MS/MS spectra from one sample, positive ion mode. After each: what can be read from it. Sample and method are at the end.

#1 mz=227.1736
strong (>30%): 86.096 [C5H12N+] 227.175 [C12H23N2O2+ (precursor)]
medium (5-30%): 72.044 [C3H6NO+] 114.091 [C6H12NO+] 154.159 [C10H20N+ (loss of C2H3NO2)] 182.153 [C11H20NO+ (loss of CH3NO)] 199.180 [C11H23N2O+ (loss of CO)]
weak (<5%): 69.070 87.099 98.095 [C6H12N+] 114.041 155.162 182.083 200.183
Call: Composition C12H23N2O2+; not identified further. tR 349 s.

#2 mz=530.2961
strong (>30%): 70.064 [C4H8N+] 127.086 [C6H11N2O+] 155.081 [C7H11N2O2+] 229.154 [C11H21N2O3+] 530.297 [C27H40N5O6+ (precursor)]
medium (5-30%): 120.079 [C8H10N+] 230.157 284.141 [C21H18N+] 302.150 [C16H20N3O3+] 376.223
Call: C27H40N5O6+; most likely C27H39N5O6 as [M+H]+. No structure assigned. Likely class: Polypeptides. tR 354 s.
Possible structures for C27H39N5O6 [M+H]+ (probability): CCC(C)C(NC(=O)C1CCCN1C(=O)C(Cc1ccccc1)NC(=O)C1CCCN1C(=O)CN)C(=O)O (49%); CC(C)CC(NC(=O)C1CCCN1C(=O)C(Cc1ccccc1)NC(=O)C1CCCN1C(=O)CN)C(=O)O (21%); none of these (30%)

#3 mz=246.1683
strong (>30%): 120.064 [C4H10NO3+]
medium (5-30%): 70.065 [C4H8N+] 74.059 [C3H8NO+] 98.059 [C5H8NO+] 102.054 [C4H8NO2+] 127.111 [C8H15O+] 144.043 154.072 228.158 [C12H22NO3+ (loss of H2O)] 246.170 [C12H24NO4+ (precursor)]
weak (<5%): 109.100 [C8H13+]
Call: Composition C12H24NO4+; not identified further. Likely class: Carboxylic acids and derivatives. tR 377 s.

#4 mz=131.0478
strong (>30%): 77.038 [C6H5+ (loss of C3H2O)] 103.053 [C8H7+ (loss of CO)] 131.048 [C9H7O+ (precursor)]
medium (5-30%): 102.046 104.057
Call: Composition C9H7O+; not identified further. tR 380 s.
Possible structures for C9H8O2 [M+H-H2O]+ (probability): Cinnamic acid, O=C(O)C=Cc1ccccc1 (30%); none of these (70%)

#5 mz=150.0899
strong (>30%): 117.056 132.080 [C9H10N+ (loss of H2O)] 150.090 [C9H12NO+ (precursor)]
medium (5-30%): 90.046 103.053 [C8H7+ (loss of CH5NO)] 105.070 [C8H9+ (loss of CH3NO)] 118.059 131.048 133.083
weak (<5%): 89.037 [C7H5+ (loss of C2H7NO)]
Call: Composition C9H12NO+; not identified further. tR 384 s.

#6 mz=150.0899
strong (>30%): 117.056 132.080 [C9H10N+ (loss of H2O)]
medium (5-30%): 90.046 105.069 [C8H9+ (loss of CH3NO)] 118.059 133.083 150.090 [C9H12NO+ (precursor)]
weak (<5%): 89.038 103.053 130.064 131.048 131.071
Call: Composition C9H12NO+; not identified further. tR 386 s.

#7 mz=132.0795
strong (>30%): 117.056 132.080 [C9H10N+ (precursor)]
medium (5-30%): 77.038 [C6H5+ (loss of C3H5N)] 89.038 [C7H5+ (loss of C2H5N)] 90.045 105.069 [C8H9+ (loss of HCN)] 118.059 130.064
Call: Composition C9H10N+; not identified further. Likely class: Indoles and derivatives. tR 387 s.

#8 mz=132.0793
strong (>30%): 117.056 132.080 [C9H10N+ (precursor)]
medium (5-30%): 89.038 [C7H5+ (loss of C2H5N)] 90.046 103.054 [C8H7+ (loss of CH3N)] 105.069 [C8H9+ (loss of HCN)] 118.060 130.064
Call: Composition C9H10N+; not identified further. tR 388 s.

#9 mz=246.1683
strong (>30%): 120.065 [C4H10NO3+]
medium (5-30%): 70.064 [C4H8N+] 74.059 [C3H8NO+] 98.059 [C5H8NO+] 102.054 [C4H8NO2+] 121.068 127.111 [C8H15O+] 154.073 228.160 [C12H22NO3+ (loss of H2O)]
weak (<5%): 246.168 [C12H24NO4+ (precursor)]
Call: Composition C12H24NO4+; not identified further. Likely class: Carboxylic acids and derivatives. tR 391 s.

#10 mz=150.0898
strong (>30%): 117.056 132.080 [C9H10N+ (loss of H2O)]
medium (5-30%): 90.045 105.069 [C8H9+ (loss of CH3NO)] 118.060 133.083 150.090 [C9H12NO+ (precursor)]
weak (<5%): 89.038 91.053 130.064 131.072
Call: C9H12NO+; most likely C9H11NO as [M+H]+. No structure assigned. tR 398 s.
Possible structures for C9H11NO [M+H]+ (probability): Cathinone, CC(N)C(=O)c1ccccc1 (37%); 2-amino-1-(4-methylphenyl)ethanone, Cc1ccc(C(=O)CN)cc1 (5%); 2-(methylamino)-1-phenylethanone, CNCC(=O)c1ccccc1 (4%); none of these (54%)

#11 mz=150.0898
strong (>30%): 117.056 132.080 [C9H10N+ (loss of H2O)]
medium (5-30%): 90.045 105.069 [C8H9+ (loss of CH3NO)] 118.059 133.083 150.090 [C9H12NO+ (precursor)]
weak (<5%): 89.038 91.053 130.064 131.072
Call: C9H12NO+; most likely C9H11NO as [M+H]+. No structure assigned. tR 399 s.
Possible structures for C9H11NO [M+H]+ (probability): Cathinone, CC(N)C(=O)c1ccccc1 (37%); 2-amino-1-(4-methylphenyl)ethanone, Cc1ccc(C(=O)CN)cc1 (5%); 2-(methylamino)-1-phenylethanone, CNCC(=O)c1ccccc1 (4%); none of these (54%)

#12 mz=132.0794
strong (>30%): 117.056 132.080 [C9H10N+ (precursor)]
medium (5-30%): 89.038 [C7H5+ (loss of C2H5N)] 90.045 105.069 [C8H9+ (loss of HCN)] 118.060 130.065
weak (<5%): 79.054 91.053 103.053 115.053
Call: Composition C9H10N+; not identified further. tR 401 s.

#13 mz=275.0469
strong (>30%): 144.043 [C9H6NO+]
medium (5-30%): 86.005 [C3H4NS+] 132.011 [C4H6NO2S+] 145.047 275.047 [C13H11N2O3S+ (precursor)]
weak (<5%): 116.049 [C8H6N+]
Call: C13H11N2O3S+; most likely C13H10N2O3S as [M+H]+. No structure assigned. tR 401 s.
Possible structures for C13H10N2O3S [M+H]+ (probability): Indolokine A4, O=C(C1=NC(C(=O)O)CS1)c1c[nH]c2ccccc12 (49%); none of these (51%)

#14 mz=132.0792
strong (>30%): 117.056 132.080 [C9H10N+ (precursor)]
medium (5-30%): 89.038 [C7H5+ (loss of C2H5N)] 90.045 105.069 [C8H9+ (loss of HCN)] 118.060 130.064
weak (<5%): 77.038 91.054 103.054 [C8H7+ (loss of CH3N)] 115.053
Call: Composition C9H10N+; not identified further. tR 404 s.

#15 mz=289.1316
strong (>30%): 289.133 [C19H17N2O+ (precursor)]
medium (5-30%): 144.044 [C9H6NO+] 245.107 [C17H13N2+ (loss of C2H4O)] 246.114 274.110 275.115
weak (<5%): 162.054 261.098
Call: C19H17N2O+; most likely C19H16N2O as [M+H]+. No structure assigned. tR 414 s.

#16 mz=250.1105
strong (>30%): 134.045 [C5H4N5+] 182.049 [C6H8N5S+ (loss of C5H8)] 250.112 [C11H16N5S+ (precursor)]
medium (5-30%): 165.023 [C6H5N4S+ (loss of C5H11N)] 183.051 194.049 [C7H8N5S+ (loss of C4H8)]
weak (<5%): 69.069 109.049 167.026
Call: C11H16N5S+; most likely C11H15N5S as [M+H]+. No structure assigned. tR 433 s.
Possible structures for C11H15N5S [M+H]+ (probability): N-(3-methylbut-2-enyl)-2-methylsulfanyl-7H-purin-6-amine, CSc1nc(NCC=C(C)C)c2[nH]cnc2n1 (34%); none of these (66%)

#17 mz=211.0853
strong (>30%): 169.075 [C11H9N2+ (loss of C2H2O)] 193.075 [C13H9N2+ (loss of H2O)] 211.085 [C13H11N2O+ (precursor)]
medium (5-30%): 167.059 [C11H7N2+ (loss of C2H4O)] 170.078 194.078
weak (<5%): 86.095 98.059 115.053 140.048 166.064 [C12H8N+ (loss of CH3NO)] 168.065 185.070 [C11H9N2O+ (loss of C2H2)] 192.067
Call: [M+H]+ of 1-acetyl beta carboline (C13H10N2O); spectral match. CC(=O)c1nccc2c1[nH]c1ccccc12. tR 457 s.

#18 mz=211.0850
strong (>30%): 169.075 [C11H9N2+ (loss of C2H2O)] 193.075 [C13H9N2+ (loss of H2O)] 211.086 [C13H11N2O+ (precursor)]
medium (5-30%): 167.060 [C11H7N2+ (loss of C2H4O)] 170.078 194.078
weak (<5%): 70.065 115.053 140.049 142.064 166.065 [C12H8N+ (loss of CH3NO)] 168.066 185.070 [C11H9N2O+ (loss of C2H2)] 192.067
Call: C13H10N2O, seen as [M+H]+. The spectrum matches 1-acetyl beta carboline, CC(=O)c1nccc2c1[nH]c1ccccc12 (MSI level 2). Isomers are not excluded. tR 458 s.

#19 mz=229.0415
strong (>30%): 144.043 [C9H6NO+ (loss of C3H3NS)]
medium (5-30%): 86.005 [C3H4NS+] 116.048 [C8H6N+] 145.047 173.082 229.042 [C12H9N2OS+ (precursor)]
weak (<5%): 89.039 111.984 144.080 174.086 212.106
Call: C12H9N2OS+; most likely C12H8N2OS as [M+H]+. No structure assigned. Likely class: Indoles and derivatives. tR 478 s.
Possible structures for C12H8N2OS [M+H]+ (probability): Indothiazinone, O=C(c1nccs1)c1c[nH]c2ccccc12 (30%); O=C(c1cncs1)c1c[nH]c2ccccc12 (in silico) (6%); none of these (64%)

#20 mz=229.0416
strong (>30%): 144.044 [C9H6NO+ (loss of C3H3NS)]
medium (5-30%): 86.005 [C3H4NS+] 116.049 [C8H6N+] 145.047 173.083 229.042 [C12H9N2OS+ (precursor)]
weak (<5%): 111.984 212.105
Call: C12H9N2OS+; most likely C12H8N2OS as [M+H]+. No structure assigned. tR 479 s.
Possible structures for C12H8N2OS [M+H]+ (probability): Indothiazinone, O=C(c1nccs1)c1c[nH]c2ccccc12 (30%); O=C(c1cncs1)c1c[nH]c2ccccc12 (in silico) (6%); none of these (64%)

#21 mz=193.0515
strong (>30%): 130.064 [C9H8N+ (loss of CH2ClN)] 158.083 193.052 [C10H10ClN2+ (precursor)]
medium (5-30%): 131.071 141.058 157.075 [C10H9N2+ (loss of HCl)] 159.087 164.026 [C9H7ClN+ (loss of CH3N)] 166.041 [C9H9ClN+ (loss of HCN)]
weak (<5%): 117.056 140.048 176.025 [C10H7ClN+ (loss of NH3)]
Call: C10H10ClN2+; most likely C10H9ClN2 as [M+H]+. No structure assigned. tR 489 s.

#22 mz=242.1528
strong (>30%): 159.067 242.153 [C16H20NO+ (precursor)]
medium (5-30%): 120.044 [C7H6NO+] 160.072 172.075 [C11H10NO+ (loss of C5H10)] 184.075 [C12H10NO+ (loss of C4H10)] 197.094 198.091 [C13H12NO+ (loss of C3H8)]
weak (<5%): 120.081 158.059 [C10H8NO+ (loss of C6H12)] 185.081
Call: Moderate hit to 2-(hept-2-en-1-yl)quinolin-4(1H)-one, CCCCC=CCc1cc(=O)c2ccccc2[nH]1; C16H19NO as [M+H]+. The formula is firmer than the structure. tR 489 s.

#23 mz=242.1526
strong (>30%): 159.067 242.153 [C16H20NO+ (precursor)]
medium (5-30%): 158.059 [C10H8NO+ (piece *Cc1cc(=O)c2ccccc2[nH]1)] 160.071 172.075 [C11H10NO+ (loss of C5H10)] 184.075 [C12H10NO+ (piece *C=CCc1cc(=O)c2ccccc2[nH]1)] 185.082 186.091 [C12H12NO+ (piece *C=CCc1cc(=O)c2ccccc2[nH]1)] 197.094 198.091 [C13H12NO+ (loss of C3H8)]
weak (<5%): 130.064 [C9H8N+] 173.081 199.097 226.097
Call: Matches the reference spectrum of 2-(hept-2-en-1-yl)quinolin-4(1H)-one. Formula C16H19NO, ion [M+H]+, structure CCCCC=CCc1cc(=O)c2ccccc2[nH]1. tR 490 s.

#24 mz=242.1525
strong (>30%): 159.067 242.153 [C16H20NO+ (precursor)]
medium (5-30%): 158.059 [C10H8NO+ (piece *Cc1cc(=O)c2ccccc2[nH]1)] 160.071 172.075 [C11H10NO+ (loss of C5H10)] 184.075 [C12H10NO+ (piece *C=CCc1cc(=O)c2ccccc2[nH]1)] 185.081 197.094 198.091 [C13H12NO+ (loss of C3H8)] 199.098 226.097
weak (<5%): 130.065 [C9H8N+] 173.081 186.090 [C12H12NO+ (piece *C=CCc1cc(=O)c2ccccc2[nH]1)]
Call: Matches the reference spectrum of 2-(hept-2-en-1-yl)quinolin-4(1H)-one. Formula C16H19NO, ion [M+H]+, structure C(C)CCC=CCc1cc(=O)c2ccccc2[nH]1. tR 492 s.

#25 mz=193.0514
strong (>30%): 130.064 [C9H8N+ (loss of CH2ClN)] 158.083 193.052 [C10H10ClN2+ (precursor)]
medium (5-30%): 131.072 141.056 157.075 [C10H9N2+ (loss of HCl)] 159.086 164.024 [C9H7ClN+ (loss of CH3N)] 176.025 [C10H7ClN+ (loss of NH3)]
weak (<5%): 140.048 149.014 156.069 166.041
Call: C10H10ClN2+; most likely C10H9ClN2 as [M+H]+. No structure assigned. tR 492 s.

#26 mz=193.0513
strong (>30%): 130.064 [C9H8N+ (loss of CH2ClN)] 158.083 193.052 [C10H10ClN2+ (precursor)]
medium (5-30%): 131.071 141.056 157.075 [C10H9N2+ (loss of HCl)] 159.086 164.025 [C9H7ClN+ (loss of CH3N)]
weak (<5%): 140.048 156.068 166.040 176.025 [C10H7ClN+ (loss of NH3)]
Call: C10H10ClN2+; most likely C10H9ClN2 as [M+H]+. No structure assigned. tR 495 s.

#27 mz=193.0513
strong (>30%): 130.064 [C9H8N+ (loss of CH2ClN)] 158.083 193.052 [C10H10ClN2+ (precursor)]
medium (5-30%): 131.071 141.056 157.075 [C10H9N2+ (loss of HCl)] 159.086 164.025 [C9H7ClN+ (loss of CH3N)]
weak (<5%): 140.049 151.016 156.068 166.041 176.025 [C10H7ClN+ (loss of NH3)]
Call: C10H10ClN2+; most likely C10H9ClN2 as [M+H]+. No structure assigned. tR 499 s.

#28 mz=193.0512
strong (>30%): 130.064 [C9H8N+ (loss of CH2ClN)] 158.083 193.051 [C10H10ClN2+ (precursor)]
medium (5-30%): 131.071 141.056 157.075 [C10H9N2+ (loss of HCl)] 159.086 164.025 [C9H7ClN+ (loss of CH3N)] 176.025 [C10H7ClN+ (loss of NH3)]
weak (<5%): 140.048 149.014 156.068 166.040
Call: C10H10ClN2+; most likely C10H9ClN2 as [M+H]+. No structure assigned. tR 501 s.

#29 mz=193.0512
strong (>30%): 130.064 [C9H8N+ (loss of CH2ClN)] 158.083 193.052 [C10H10ClN2+ (precursor)]
medium (5-30%): 131.071 140.048 141.057 157.075 [C10H9N2+ (loss of HCl)] 159.086 164.025 [C9H7ClN+ (loss of CH3N)] 176.025 [C10H7ClN+ (loss of NH3)]
weak (<5%): 149.014 [C9H6Cl+ (loss of CH4N2)] 156.067
Call: C10H10ClN2+; most likely C10H9ClN2 as [M+H]+. No structure assigned. tR 502 s.

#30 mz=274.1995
strong (>30%): 120.065 [C4H10NO3+]
medium (5-30%): 74.059 [C3H8NO+] 102.054 [C4H8NO2+] 155.142 [C10H19O+] 256.191 [C14H26NO3+ (loss of H2O)] 274.202 [C14H28NO4+ (precursor)]
weak (<5%): 121.067
Call: C14H28NO4+; most likely C14H27NO4 as [M+H]+. No structure assigned. tR 504 s.

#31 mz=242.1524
strong (>30%): 159.067 242.153 [C16H20NO+ (precursor)]
medium (5-30%): 158.059 [C10H8NO+ (piece *Cc1cc(=O)c2ccccc2[nH]1)] 160.071 172.075 [C11H10NO+ (loss of C5H10)] 173.082 184.075 [C12H10NO+ (piece *C=CCc1cc(=O)c2ccccc2[nH]1)] 185.081 198.091 [C13H12NO+ (loss of C3H8)] 199.097
weak (<5%): 130.064 [C9H8N+] 168.080 186.090 [C12H12NO+ (piece *C=CCc1cc(=O)c2ccccc2[nH]1)] 200.105 [C13H14NO+ (loss of C3H6)]
Call: Putatively 2-(hept-2-en-1-yl)quinolin-4(1H)-one (C16H19NO, [M+H]+): CCCCC=CCc1cc(=O)c2ccccc2[nH]1. tR 505 s.

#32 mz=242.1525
strong (>30%): 159.067 242.153 [C16H20NO+ (precursor)]
medium (5-30%): 158.059 [C10H8NO+ (piece *Cc1cc(=O)c2ccccc2[nH]1)] 160.071 172.075 [C11H10NO+ (loss of C5H10)] 184.075 [C12H10NO+ (piece *C=CCc1cc(=O)c2ccccc2[nH]1)] 185.081 198.091 [C13H12NO+ (loss of C3H8)] 199.097
weak (<5%): 130.064 [C9H8N+] 168.080 173.081 186.090 [C12H12NO+ (piece *C=CCc1cc(=O)c2ccccc2[nH]1)] 200.105 [C13H14NO+ (loss of C3H6)]
Call: C16H19NO, seen as [M+H]+. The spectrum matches 2-(hept-2-en-1-yl)quinolin-4(1H)-one, CCCCC=CCc1cc(=O)c2ccccc2[nH]1 (MSI level 2). tR 507 s.

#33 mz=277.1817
strong (>30%): 259.172 [C14H27O2S+ (loss of H2O)]
medium (5-30%): 95.085 [C7H11+] 107.084 [C8H11+] 126.996 260.175
Call: C14H29O3S+; most likely C14H28O3S as [M+H]+. No structure assigned. tR 510 s.
Possible structures for C14H28O3S [M+H]+ (probability): 2-dodecylsulfinylacetic acid, CCCCCCCCCCCCS(=O)CC(=O)O (11%); 2-(2-hydroxydodecylsulfanyl)acetic acid, CCCCCCCCCCC(O)CSCC(=O)O (3%); none of these (86%)

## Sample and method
Sample origin: Burkholderia
MS platform: impact
Sample: medium: LB; extract: ethyl acetate; time: 48 h
Project: Burkholderia trimethoprim LB
Accession: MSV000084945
